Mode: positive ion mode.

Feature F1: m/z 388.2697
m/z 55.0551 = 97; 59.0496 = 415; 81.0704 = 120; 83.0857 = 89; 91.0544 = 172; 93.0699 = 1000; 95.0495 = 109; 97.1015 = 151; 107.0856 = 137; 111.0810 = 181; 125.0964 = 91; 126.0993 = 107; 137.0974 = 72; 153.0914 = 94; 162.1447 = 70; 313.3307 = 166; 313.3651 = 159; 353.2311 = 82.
The ion is C20H38NO6+. RT = 4.7 min.
Peaks: 55.0551 = C4H7+; 59.0496 = C3H7O+; 81.0704 = C6H9+; 83.0857 = C6H11+; 91.0544 = C7H7+; 93.0699 = C7H9+; 95.0495 = C6H7O+; 97.1015 = C7H13+; 107.0856 = C8H11+; 111.0810 = C7H11O+; 125.0964 = C8H13O+; 153.0914 = C9H13O2+

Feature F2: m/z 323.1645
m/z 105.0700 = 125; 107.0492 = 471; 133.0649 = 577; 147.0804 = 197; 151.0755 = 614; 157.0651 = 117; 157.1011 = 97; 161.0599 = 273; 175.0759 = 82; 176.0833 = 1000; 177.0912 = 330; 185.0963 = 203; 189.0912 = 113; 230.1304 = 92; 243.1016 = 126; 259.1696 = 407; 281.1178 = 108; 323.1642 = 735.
The ion is best explained as C21H23O3+. RT = 4.8 min.
Peaks: 105.0700 = C8H9+; 107.0492 = C7H7O+; 133.0649 = C9H9O+ loss of C12H14O2; 147.0804 = C10H11O+ loss of C11H12O2; 151.0755 = C9H11O2+ loss of C12H12O; 157.0651 = C11H9O+ loss of C10H14O2; 157.1011 = C12H13+ loss of C9H10O3; 161.0599 = C10H9O2+ loss of C11H14O; 175.0759 = C11H11O2+ loss of C10H12O; 176.0833 = C11H12O2+•; 177.0912 = C11H13O2+ loss of C10H10O; 185.0963 = C13H13O+ loss of C8H10O2; 189.0912 = C12H13O2+ loss of C9H10O; 243.1016 = C15H15O3+ loss of C6H8; 281.1178 = C18H17O3+ loss of C3H6; 323.1642 = C21H23O3+ (precursor)

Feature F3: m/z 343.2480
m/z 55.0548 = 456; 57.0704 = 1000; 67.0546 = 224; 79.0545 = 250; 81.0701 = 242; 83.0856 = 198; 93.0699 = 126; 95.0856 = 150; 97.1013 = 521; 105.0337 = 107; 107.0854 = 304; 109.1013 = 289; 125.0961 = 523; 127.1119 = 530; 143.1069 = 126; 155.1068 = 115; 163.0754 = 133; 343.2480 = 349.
The ion is C19H35O5+. RT = 4.8 min.
Peaks: 55.0548 = C4H7+; 57.0704 = C4H9+; 67.0546 = C5H7+; 79.0545 = C6H7+; 81.0701 = C6H9+; 83.0856 = C6H11+; 93.0699 = C7H9+; 95.0856 = C7H11+; 97.1013 = C7H13+; 105.0337 = C7H5O+; 107.0854 = C8H11+; 109.1013 = C8H13+; 125.0961 = C8H13O+; 127.1119 = C8H15O+; 143.1069 = C8H15O2+; 155.1068 = C9H15O2+ loss of C10H20O3; 163.0754 = C10H11O2+ loss of C9H24O3; 343.2480 = C19H35O5+ (precursor)

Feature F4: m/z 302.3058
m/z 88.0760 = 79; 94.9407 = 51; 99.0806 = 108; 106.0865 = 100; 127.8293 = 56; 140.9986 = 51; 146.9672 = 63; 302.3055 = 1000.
The ion is C18H40NO2+. RT = 4.9 min.
Chance of each structure for C18H36O2 [M+NH4]+: 0.30 stearic acid, CCCCCCCCCCCCCCCCCC(=O)O; 0.05 Methyl heptadecanoate, CCCCCCCCCCCCCCCCC(=O)OC; 0.65 not listed
Peaks: 88.0760 = C4H10NO+; 99.0806 = C6H11O+; 106.0865 = C4H12NO2+ loss of C14H28; 302.3055 = C18H40NO2+ (precursor)

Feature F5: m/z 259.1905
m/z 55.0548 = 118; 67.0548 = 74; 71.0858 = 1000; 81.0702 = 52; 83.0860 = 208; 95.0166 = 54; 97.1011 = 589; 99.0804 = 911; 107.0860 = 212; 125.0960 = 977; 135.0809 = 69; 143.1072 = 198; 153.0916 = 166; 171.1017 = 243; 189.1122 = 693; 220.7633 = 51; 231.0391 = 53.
Likely formula C14H26O4 ([M+H]+, ion C14H27O4+). RT = 5.0 min.
Chance of each structure for C14H26O4 [M+H]+: 0.34 9-(3-methylbutoxy)-9-oxononanoic acid, CC(C)CCOC(=O)CCCCCCCC(=O)O; 0.14 9-oxo-9-pentoxynonanoic acid, CCCCCOC(=O)CCCCCCCC(=O)O; 0.04 8-hexanoyloxyoctanoic acid, CCCCCC(=O)OCCCCCCCC(=O)O (in silico); 0.48 not listed
Peaks: 55.0548 = C4H7+; 67.0548 = C5H7+ loss of C9H20O4; 71.0858 = C5H11+ loss of C9H16O4; 81.0702 = C6H9+ loss of C8H18O4; 83.0860 = C6H11+ loss of C8H16O4; 97.1011 = C7H13+ loss of C7H14O4; 99.0804 = C6H11O+ loss of C8H16O3; 107.0860 = C8H11+ loss of C6H16O4; 125.0960 = C8H13O+ loss of C6H14O3; 135.0809 = C9H11O+ loss of C5H16O3; 143.1072 = C8H15O2+ loss of C6H12O2; 171.1017 = C9H15O3+ loss of C5H12O; 189.1122 = C9H17O4+ loss of C5H10

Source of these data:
Sample origin: Homo sapiens
MS platform: Q Exactive
Material: skin swab
Data set: Pharm vs Control Skin study
Repository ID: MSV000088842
